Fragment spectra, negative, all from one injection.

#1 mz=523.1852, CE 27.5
59.0138 = 67 [C2H3O2-];
61.9883 = 189;
71.0139 = 101 [C3H3O2-];
73.0293 = 36 [C3H5O2-];
78.9859 = 51 [CH3O2S-];
79.9574 = 85;
80.9652 = 563 [HO3S-];
85.0294 = 45 [C4H5O2-];
94.9809 = 124 [CH3O3S-];
101.0244 = 61 [C4H5O3-];
109.0293 = 34 [C6H5O2-];
122.9759 = 60 [C2H3O4S-];
125.0243 = 85 [C6H5O3-];
127.0397 = 40 [C6H7O3-];
134.9755 = 35 [C3H3O4S-];
137.0239 = 35 [C7H5O3-];
148.9912 = 58 [C4H5O4S-];
152.9866 = 58 [C3H5O5S-];
155.0346 = 34 [C7H7O4-];
164.9862 = 110 [C4H5O5S-];
225.0075 = 164 [C6H9O7S-];
523.1834 = 1000 [C22H35O12S- (precursor)]
ID: Ion formula C22H35O12S-; adduct and structure open. Estimated probability 0.97.

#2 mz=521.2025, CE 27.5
59.0137 = 41 [C2H3O2-];
123.0087 = 40;
125.0245 = 194 [C6H5O3-];
168.0063 = 99;
169.0142 = 295 [C7H5O5-];
211.0247 = 505 [C9H7O6-];
271.0457 = 1000 [C11H11O8-];
331.0669 = 183 [C13H15O10- (loss of C13H18O)];
521.2034 = 162 [C26H33O11- (precursor)]
ID: Likely formula C26H34O11 ([M-H]-, ion C26H33O11-). Likely class: Fatty Acyls. Estimated probability 0.98.
Chance of each structure for C26H34O11 [M-H]-: 0.23 CC1=CC(=O)CC(C)(C)C1C=CC(C)OC1OC(COC(=O)c2cc(O)c(O)c(O)c2)C(O)C(O)C1O | 0.77 other

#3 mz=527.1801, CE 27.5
61.9883 = 128;
71.0138 = 76 [C3H3O2-];
78.9858 = 48 [CH3O2S-];
79.9573 = 75;
80.9652 = 563 [HO3S-];
85.0295 = 27 [C4H5O2-];
87.0088 = 30 [C3H3O3-];
94.9808 = 149 [CH3O3S-];
101.0243 = 36 [C4H5O3-];
106.9810 = 29 [C2H3O3S-];
122.9759 = 54 [C2H3O4S-];
125.0245 = 52 [C6H5O3-];
134.9760 = 42 [C3H3O4S-];
148.9915 = 57 [C4H5O4S-];
152.9863 = 68 [C3H5O5S-];
164.9862 = 103 [C4H5O5S-];
183.1393 = 48 [C11H19O2-];
206.9969 = 28 [C6H7O6S-];
225.0074 = 206 [C6H9O7S-];
527.1798 = 1000 [C21H35O13S- (precursor)]
ID: Ion formula C21H35O13S-; adduct and structure open. Estimated probability 0.98.

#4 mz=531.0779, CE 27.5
59.0137 = 42 [C2H3O2-];
60.9931 = 171 [CHO3-];
61.9881 = 51;
78.9188 = 140;
88.9881 = 1000 [C2HO4-];
109.0295 = 68 [C6H5O2-];
123.0450 = 44 [C7H7O2-];
125.0244 = 559 [C6H5O3-];
137.0246 = 98 [C7H5O3-];
169.0142 = 996 [C7H5O5-];
203.0714 = 49 [C12H11O3-];
223.0458 = 41;
245.0818 = 75 [C14H13O4-];
271.0607 = 49 [C15H11O5-];
289.0719 = 426 [C15H13O6-];
441.0823 = 415 [C22H17O10- (loss of C2H2O4)]
ID: Likely formula C24H20O14 ([M-H]-, ion C24H19O14-). Estimated probability 0.96.

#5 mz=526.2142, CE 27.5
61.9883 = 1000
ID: Precursor ion composition C21H36NO14-; no structure assigned.

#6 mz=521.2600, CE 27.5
59.0138 = 1000 [C2H3O2-];
61.9883 = 303;
71.0138 = 457 [C3H3O2-];
72.9931 = 80 [C2HO3-];
73.0294 = 252 [C3H5O2-];
85.0295 = 173 [C4H5O2-];
87.0090 = 105 [C3H3O3-];
89.0245 = 387 [C3H5O3-];
101.0244 = 616 [C4H5O3-];
103.0399 = 191 [C4H7O3-];
113.0244 = 143 [C5H5O3-];
119.0349 = 152 [C4H7O4-];
123.0454 = 104 [C7H7O2-];
125.0246 = 97 [C6H5O3-];
131.0348 = 95 [C5H7O4-];
137.0244 = 99 [C7H5O3-];
143.0349 = 153 [C6H7O4-];
153.0556 = 93 [C8H9O3-];
163.0612 = 766 [C6H11O5-];
167.1076 = 82 [C10H15O2-];
205.0713 = 232 [C8H13O6-];
461.2383 = 263 [C22H37O10- (loss of C2H4O2)]
ID: Ion formula C24H41O12-; adduct and structure open. Estimated probability 1.00.

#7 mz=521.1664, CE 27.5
59.0138 = 66 [C2H3O2-];
71.0138 = 85 [C3H3O2-];
73.0295 = 60 [C3H5O2-];
85.0295 = 46 [C4H5O2-];
93.0346 = 807 [C6H5O-];
99.0088 = 189 [C4H3O3-];
101.0245 = 127 [C4H5O3-];
113.0245 = 86 [C5H5O3-];
121.0296 = 496 [C7H5O2-];
137.0244 = 687 [C7H5O3-];
191.0562 = 43 [C7H11O6-];
197.0607 = 139 [C13H9O2-];
199.0764 = 68 [C13H11O2-];
227.0713 = 1000 [C14H11O3-];
228.0752 = 57;
281.0669 = 63 [C13H13O7-];
413.1087 = 331 [C18H21O11- (loss of C7H8O)];
521.1656 = 61 [C25H29O12- (precursor)]
ID: Likely formula C25H30O12 ([M-H]-, ion C25H29O12-). Estimated probability 1.00.
Chance of each structure for C25H30O12 [M-H]-: 0.49 O=C(OCc1ccccc1)c1ccccc1OC1OC(CO)C(O)C(O)C1OC1OCC(O)(CO)C1O | 0.51 other

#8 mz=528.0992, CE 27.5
57.0346 = 78 [C3H5O-];
61.9883 = 826;
125.0245 = 703 [C6H5O3-];
151.0035 = 116;
151.0397 = 41 [C8H7O3-];
152.0114 = 94;
153.0196 = 67 [C7H5O4-];
178.9983 = 68;
217.0505 = 79 [C12H9O4-];
259.0604 = 87;
275.0561 = 80 [C14H11O6-];
285.0403 = 212 [C15H9O6-];
303.0515 = 71 [C15H11O7-];
437.1086 = 124 [C20H21O11- (loss of CHNO4)];
447.0931 = 63;
465.1037 = 1000;
466.1068 = 101
ID: Level 4: C21H22NO15-.

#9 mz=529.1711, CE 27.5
65.0032 = 83 [C4HO-];
121.0660 = 115 [C8H9O-];
123.0453 = 156 [C7H7O2-];
135.0453 = 147 [C8H7O2-];
145.0659 = 119 [C10H9O-];
150.0323 = 229 [C8H6O3-•];
151.0401 = 311 [C8H7O3-];
163.0764 = 132 [C10H11O2-];
175.0399 = 91 [C10H7O3-];
177.0193 = 153 [C9H5O4-];
187.0765 = 154 [C12H11O2-];
205.0869 = 226 [C12H13O3-];
217.0506 = 104 [C12H9O4-];
231.0661 = 760 [C13H11O4-];
232.0733 = 200;
259.0610 = 225 [C14H11O5-];
260.0677 = 72;
297.0966 = 73;
365.1027 = 1000 [C21H17O6- (loss of C6H12O5)];
366.1060 = 85;
383.1134 = 359 [C21H19O7- (loss of C6H10O4)];
529.1717 = 202 [C27H29O11- (precursor)]
ID: Likely formula C27H30O11 ([M-H]-, ion C27H29O11-). Likely class: Flavonoids. Estimated probability 0.99.

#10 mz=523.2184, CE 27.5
135.0453 = 141 [C8H7O2-];
149.0609 = 43 [C9H9O2-];
161.0604 = 54 [C10H9O2-];
163.0401 = 43 [C9H7O3-];
179.0712 = 44 [C10H11O3-];
180.0792 = 340 [C10H12O3-•];
192.0795 = 70;
194.0584 = 96;
195.0659 = 46 [C10H11O4-];
212.0692 = 66;
313.1083 = 54 [C18H17O5-];
316.1316 = 41;
328.1318 = 103 [C19H20O5-•];
331.1544 = 151;
343.1554 = 89 [C20H23O5- (loss of C6H12O6)];
361.1656 = 1000 [C20H25O6- (loss of C6H10O5)];
362.1685 = 101
ID: Likely formula C26H36O11 ([M-H]-, ion C26H35O11-). Estimated probability 0.99.

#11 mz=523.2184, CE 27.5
61.9883 = 48;
109.0295 = 45 [C6H5O2-];
121.0294 = 111 [C7H5O2-];
122.0374 = 128 [C7H6O2-•];
147.0452 = 57 [C9H7O2-];
165.0556 = 237 [C9H9O3-];
179.0712 = 81 [C10H11O3-];
346.1417 = 88;
361.1656 = 1000 [C20H25O6- (loss of C6H10O5)];
362.1694 = 88
ID: Likely formula C26H36O11 ([M-H]-, ion C26H35O11-). Likely class: Lignan glycosides. Estimated probability 1.00.
Chance of each structure for C26H36O11 [M-H]-: 0.24 COc1cc(CC(CO)C(CO)Cc2ccc(OC3OC(CO)C(O)C(O)C3O)c(OC)c2)ccc1O | 0.05 Secoisolariciresinol monoglucoside, COc1cc(CC(CO)C(COC2OC(CO)C(O)C(O)C2O)Cc2ccc(O)c(OC)c2)ccc1O | 0.71 other

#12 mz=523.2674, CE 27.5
78.9591 = 281 [O3P-];
152.9958 = 433 [C3H6O5P-];
195.1389 = 216 [C12H19O2-];
227.0331 = 44 [C6H12O7P-];
277.2171 = 165 [C18H29O2-];
295.2278 = 880 [C18H31O3-];
296.2309 = 58;
523.2675 = 1000 [C24H44O10P- (precursor)]
ID: Likely formula C24H45O10P ([M-H]-, ion C24H44O10P-). Likely class: Glycerophospholipids. Estimated probability 0.99.

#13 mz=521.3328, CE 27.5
55.0187 = 43 [C3H3O-];
57.0345 = 50 [C3H5O-];
59.0138 = 183 [C2H3O2-];
71.0138 = 317 [C3H3O2-];
73.0295 = 122 [C3H5O2-];
83.0138 = 88 [C4H3O2-];
85.0295 = 188 [C4H5O2-];
89.0245 = 34 [C3H5O3-];
95.0138 = 34 [C5H3O2-];
99.0088 = 44 [C4H3O3-];
101.0244 = 248 [C4H5O3-];
111.0090 = 54 [C5H3O3-];
113.0245 = 115 [C5H5O3-];
125.0243 = 55 [C6H5O3-];
143.1077 = 56 [C8H15O2-];
161.0455 = 68 [C6H9O5-];
169.0141 = 56 [C7H5O5-];
211.0244 = 90 [C9H7O6-];
271.0457 = 130;
359.2801 = 76 [C20H39O5- (loss of C6H10O5)];
391.2336 = 57 [C19H35O8- (loss of C7H14O2)];
521.3328 = 1000 [C26H49O10- (precursor)]
ID: Ion formula C26H49O10-; adduct and structure open. Estimated probability 0.98.

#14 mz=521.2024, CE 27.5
59.0137 = 44 [C2H3O2-];
123.0089 = 49;
125.0245 = 215 [C6H5O3-];
168.0065 = 98;
169.0142 = 295 [C7H5O5-];
211.0247 = 516 [C9H7O6-];
271.0457 = 1000 [C11H11O8-];
272.0490 = 49;
331.0670 = 187 [C13H15O10- (loss of C13H18O)];
521.2026 = 131 [C26H33O11- (precursor)]
ID: Likely formula C26H34O11 ([M-H]-, ion C26H33O11-). Likely class: Fatty Acyls. Estimated probability 0.98.
Chance of each structure for C26H34O11 [M-H]-: 0.23 CC1=CC(=O)CC(C)(C)C1C=CC(C)OC1OC(COC(=O)c2cc(O)c(O)c(O)c2)C(O)C(O)C1O | 0.77 other

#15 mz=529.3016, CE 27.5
59.0138 = 78 [C2H3O2-];
71.0138 = 61 [C3H3O2-];
89.0244 = 57 [C3H5O3-];
101.0244 = 59 [C4H5O3-];
195.1390 = 93 [C12H19O2-];
223.1337 = 54 [C13H19O3-];
253.0928 = 286 [C9H17O8-];
275.2015 = 58 [C18H27O2-];
293.2122 = 1000 [C18H29O3-];
294.2155 = 58
ID: Ion formula C27H45O10-; adduct and structure open. Likely class: Fatty Acyls. Estimated probability 1.00.

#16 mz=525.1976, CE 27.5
61.9883 = 36;
85.0295 = 41 [C4H5O2-];
108.0217 = 721 [C6H4O2-•];
109.0296 = 422 [C6H5O2-];
152.0115 = 669 [C7H4O4-•];
153.0194 = 222 [C7H5O4-];
165.1286 = 35 [C11H17O-];
183.1390 = 88 [C11H19O2-];
217.0656 = 123 [C16H9O-];
315.0721 = 31 [C13H15O9-];
481.2057 = 51;
507.1877 = 78 [C25H31O11- (loss of H2O)];
525.1973 = 1000 [C25H33O12- (precursor)]
ID: Likely formula C25H34O12 ([M-H]-, ion C25H33O12-). Estimated probability 0.99.

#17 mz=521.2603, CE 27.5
59.0138 = 1000 [C2H3O2-];
61.9883 = 471;
71.0138 = 493 [C3H3O2-];
73.0294 = 189 [C3H5O2-];
85.0295 = 156 [C4H5O2-];
88.9880 = 109 [C2HO4-];
89.0244 = 398 [C3H5O3-];
101.0244 = 609 [C4H5O3-];
103.0400 = 175 [C4H7O3-];
113.0246 = 135 [C5H5O3-];
119.0350 = 211 [C4H7O4-];
121.0296 = 172 [C7H5O2-];
137.0245 = 113 [C7H5O3-];
143.0350 = 143 [C6H7O4-];
163.0611 = 628 [C6H11O5-];
187.0401 = 119 [C11H7O3-];
205.0719 = 288 [C8H13O6-];
229.0508 = 96 [C13H9O4-];
255.0298 = 203;
273.0396 = 220;
461.2387 = 400 [C22H37O10- (loss of C2H4O2)];
503.1340 = 105
ID: Ion formula C24H41O12-; adduct and structure open. Estimated probability 1.00.

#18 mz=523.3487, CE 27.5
55.0187 = 21 [C3H3O-];
57.0344 = 34 [C3H5O-];
59.0138 = 291 [C2H3O2-];
61.9883 = 163;
71.0138 = 356 [C3H3O2-];
72.9931 = 24 [C2HO3-];
73.0295 = 96 [C3H5O2-];
83.0138 = 43 [C4H3O2-];
85.0295 = 161 [C4H5O2-];
89.0245 = 134 [C3H5O3-];
95.0139 = 29 [C5H3O2-];
96.9600 = 20;
99.0088 = 36 [C4H3O3-];
101.0244 = 214 [C4H5O3-];
111.0089 = 20 [C5H3O3-];
113.0245 = 143 [C5H5O3-];
119.0351 = 44 [C4H7O4-];
159.0296 = 26 [C6H7O5-];
161.0457 = 86 [C6H9O5-];
209.1178 = 29 [C12H17O3-];
361.2962 = 167 [C20H41O5- (loss of C6H10O5)];
523.3485 = 1000 [C26H51O10- (precursor)]
ID: Ion formula C26H51O10-; adduct and structure open. Likely class: Fatty Acyls. Estimated probability 0.97.

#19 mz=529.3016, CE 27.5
59.0137 = 77 [C2H3O2-];
71.0138 = 50 [C3H3O2-];
89.0244 = 57 [C3H5O3-];
101.0244 = 74 [C4H5O3-];
195.1390 = 96 [C12H19O2-];
223.1339 = 59 [C13H19O3-];
253.0927 = 306 [C9H17O8-];
275.2014 = 55 [C18H27O2-];
293.2121 = 1000 [C18H29O3-];
294.2156 = 62
ID: Ion formula C27H45O10-; adduct and structure open. Estimated probability 1.00.

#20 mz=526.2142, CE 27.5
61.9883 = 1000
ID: Precursor ion composition C21H36NO14-; no structure assigned.

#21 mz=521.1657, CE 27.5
59.0138 = 48 [C2H3O2-];
71.0139 = 50 [C3H3O2-];
93.0346 = 319 [C6H5O-];
101.0245 = 40 [C4H5O3-];
137.0244 = 1000 [C7H5O3-]
ID: Likely formula C25H30O12 ([M-H]-, ion C25H29O12-). Estimated probability 0.96.
Chance of each structure for C25H30O12 [M-H]-: 0.06 O=C(OCC1(O)COC(OC2C(OCc3ccccc3)OC(CO)C(O)C2O)C1O)c1ccc(O)cc1 (in silico) | 0.04 O=C(OCc1ccccc1)c1ccccc1OC1OC(CO)C(O)C(O)C1OC1OCC(O)(CO)C1O | 0.90 other

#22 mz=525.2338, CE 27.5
59.0137 = 73 [C2H3O2-];
61.9883 = 173;
71.0137 = 41 [C3H3O2-];
123.0452 = 1000 [C7H7O2-];
153.0557 = 806 [C8H9O3-];
165.1285 = 66 [C11H17O-];
183.1387 = 186 [C11H19O2-];
227.1289 = 131 [C12H19O4-];
251.1293 = 72 [C14H19O4-];
265.1445 = 51 [C15H21O4-];
293.1395 = 232 [C16H21O5-];
371.1704 = 96 [C18H27O8- (loss of C8H10O3)];
525.2332 = 415 [C26H37O11- (precursor)]
ID: Ion formula C26H37O11-; adduct and structure open. Estimated probability 0.99.

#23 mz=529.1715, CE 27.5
65.0032 = 84 [C4HO-];
121.0660 = 102 [C8H9O-];
123.0452 = 142 [C7H7O2-];
135.0452 = 146 [C8H7O2-];
145.0659 = 136 [C10H9O-];
150.0323 = 215 [C8H6O3-•];
151.0400 = 289 [C8H7O3-];
163.0764 = 118 [C10H11O2-];
175.0398 = 73 [C10H7O3-];
177.0192 = 136 [C9H5O4-];
187.0763 = 139 [C12H11O2-];
203.0351 = 67 [C11H7O4-];
205.0868 = 207 [C12H13O3-];
217.0504 = 105 [C12H9O4-];
231.0660 = 709 [C13H11O4-];
232.0733 = 177;
259.0608 = 216 [C14H11O5-];
260.0687 = 66;
365.1028 = 1000 [C21H17O6- (loss of C6H12O5)];
366.1062 = 87;
383.1131 = 331 [C21H19O7- (loss of C6H10O4)];
529.1712 = 192 [C27H29O11- (precursor)]
ID: Likely formula C27H30O11 ([M-H]-, ion C27H29O11-). Likely class: Flavonoids. Estimated probability 0.99.

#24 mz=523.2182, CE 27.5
59.0138 = 33 [C2H3O2-];
61.9882 = 19;
71.0138 = 38 [C3H3O2-];
73.0294 = 13 [C3H5O2-];
79.0190 = 12 [C5H3O-];
83.0138 = 12 [C4H3O2-];
85.0295 = 22 [C4H5O2-];
95.0138 = 21 [C5H3O2-];
101.0244 = 27 [C4H5O3-];
107.0139 = 45;
111.0087 = 24 [C5H3O3-];
113.0245 = 12 [C5H5O3-];
123.0088 = 149;
125.0244 = 168 [C6H5O3-];
136.9883 = 14;
139.0038 = 53;
140.0116 = 33 [C6H4O4-•];
141.0193 = 17 [C6H5O4-];
151.0036 = 116;
168.0063 = 36 [C7H4O5-•];
169.0141 = 222 [C7H5O5-];
523.2181 = 1000 [C26H35O11- (precursor)]
ID: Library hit: CC1=CC(=O)CC(C)(C)C1CCC(C)OC1OC(COC(=O)c2cc(O)c(O)c(O)c2)C(O)C(O)C1O; C26H36O11; [M-H]-. Isomers are not excluded. Class: Fatty Acyls.

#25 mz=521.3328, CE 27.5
55.0187 = 43 [C3H3O-];
57.0345 = 50 [C3H5O-];
59.0138 = 183 [C2H3O2-];
71.0138 = 317 [C3H3O2-];
73.0295 = 122 [C3H5O2-];
83.0138 = 88 [C4H3O2-];
85.0295 = 188 [C4H5O2-];
89.0245 = 34 [C3H5O3-];
95.0138 = 34 [C5H3O2-];
99.0088 = 44 [C4H3O3-];
101.0244 = 248 [C4H5O3-];
111.0090 = 54 [C5H3O3-];
113.0245 = 115 [C5H5O3-];
125.0243 = 55 [C6H5O3-];
143.1077 = 56 [C8H15O2-];
161.0455 = 68 [C6H9O5-];
169.0141 = 56 [C7H5O5-];
211.0244 = 90 [C9H7O6-];
271.0457 = 130;
359.2801 = 76 [C20H39O5- (loss of C6H10O5)];
391.2336 = 57 [C19H35O8- (loss of C7H14O2)];
521.3328 = 1000 [C26H49O10- (precursor)]
ID: Ion formula C26H49O10-; adduct and structure open. Estimated probability 0.98.

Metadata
Species named by the depositors: Saraca dives
Mass spectrometer: Q Exactive
Study: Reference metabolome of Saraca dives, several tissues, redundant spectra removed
